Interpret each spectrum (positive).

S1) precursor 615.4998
107.088:5 121.101:3[C9H13+] 135.116:4[C10H15+] 137.130:3 145.099:3 149.130:3 161.130:6 163.146:3 175.146:4 189.161:2 203.177:3 214.161:3 243.208:3[C18H27+] 259.206:6[C18H27O+] 261.216:2 291.226:3 327.283:3 333.241:3[C21H33O3+] 335.258:10[C21H35O3+] 336.262:6 337.271:18[C21H37O3+] 338.279:6 339.286:5[C21H39O3+] 465.365:2 523.454:9[C36H59O2+ (loss of C3H8O3)] 597.490:13[C39H65O4+ (loss of H2O)] 598.487:9 615.497:100[C39H67O5+ precursor]
Call: Ion formula probably C39H67O5+. RT = 12.5 min

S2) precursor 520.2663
88.039:5[C3H6NO2+] 93.069:5[C7H9+] 95.084:6[C7H11+] 111.080:4[C7H11O+] 121.101:5[C9H13+] 173.022:5 202.122:4[C13H16NO+] 209.032:4 229.087:9[C14H13O3+] 247.930:5 261.226:5 301.076:4 304.050:5 313.944:5 329.902:5 330.226:5[C17H32NO5+ (loss of C7H11O4P)] 335.257:100[C21H35O3+ (loss of C3H8NO6P)] 336.262:31 337.275:5[C21H37O3+ (loss of C3H6NO6P)] 366.866:4 371.099:5 372.848:5 388.850:7 410.328:5 432.834:5 446.861:5 515.963:5 520.265:12[C24H43NO9P+ precursor]
Call: The ion is C24H43NO9P+. (p = 0.95). RT = 6.2 min

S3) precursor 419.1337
81.073:3 165.053:4[C9H9O3+] 191.076:4 215.070:3[C13H11O3+] 247.054:3 299.064:3 303.048:3[C15H11O7+ (loss of C6H12O2)] 311.061:3 331.069:3 338.894:4 339.863:3 340.090:3 346.063:4 349.057:3[C16H13O9+ (loss of C5H10)] 354.904:3 361.091:4[C18H17O8+ (loss of C3H6O)] 362.112:3 362.881:3 368.085:3 371.075:10[C19H15O8+ (loss of C2H8O)] 386.039:3 388.885:3 388.996:3 389.084:34[C19H17O9+ (loss of C2H6)] 390.091:9 403.103:4[C20H19O9+ (loss of CH4)] 404.109:8 419.132:100[C21H23O9+ precursor]
Call: Ion C21H23O9+, likely [M+H]+ of C21H22O9; structure open. (p = 0.90). RT = 6.3 min.
Ranked candidates for C21H22O9 [M+H]+: 10% Natsudaidain, COc1ccc(-c2oc3c(OC)c(OC)c(OC)c(OC)c3c(=O)c2O)cc1OC; 5% 8-Hydroxy-3,5,7,3',4',5'-hexamethoxyflavone, COc1cc(-c2oc3c(O)c(OC)cc(OC)c3c(=O)c2OC)cc(OC)c1OC; 85% other

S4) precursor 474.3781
144.102:9[C7H14NO2+] 195.053:12 231.001:15 236.150:53[C10H22NO5+] 239.243:11 252.930:13 257.880:9 321.922:9 324.828:8 326.822:10 348.969:10 360.300:8 368.344:12 381.184:11 385.459:9 403.063:16 405.157:8 406.088:11 409.866:10 414.856:9 420.888:13 441.143:11 452.851:14 456.367:11[C26H50NO5+ (loss of H2O)] 460.510:11 472.262:13 472.361:9 474.379:100[C26H52NO6+ precursor]
Call: Level 3: LDGTS 16:0 | C26H51NO6 | [M+H]+. RT = 7.9 min

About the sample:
Sample origin: Citrus sinensis
Mass spectrometer: maXis 4G
Preparation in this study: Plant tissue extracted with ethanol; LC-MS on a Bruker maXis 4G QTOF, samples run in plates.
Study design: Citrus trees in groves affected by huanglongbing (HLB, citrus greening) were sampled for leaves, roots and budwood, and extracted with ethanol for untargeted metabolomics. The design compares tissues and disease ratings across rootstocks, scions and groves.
This injection: material: Budwood; strain: Valencia; health: Sick; genotype: rootstock: Swingle; hlb disease rating: 4
Study: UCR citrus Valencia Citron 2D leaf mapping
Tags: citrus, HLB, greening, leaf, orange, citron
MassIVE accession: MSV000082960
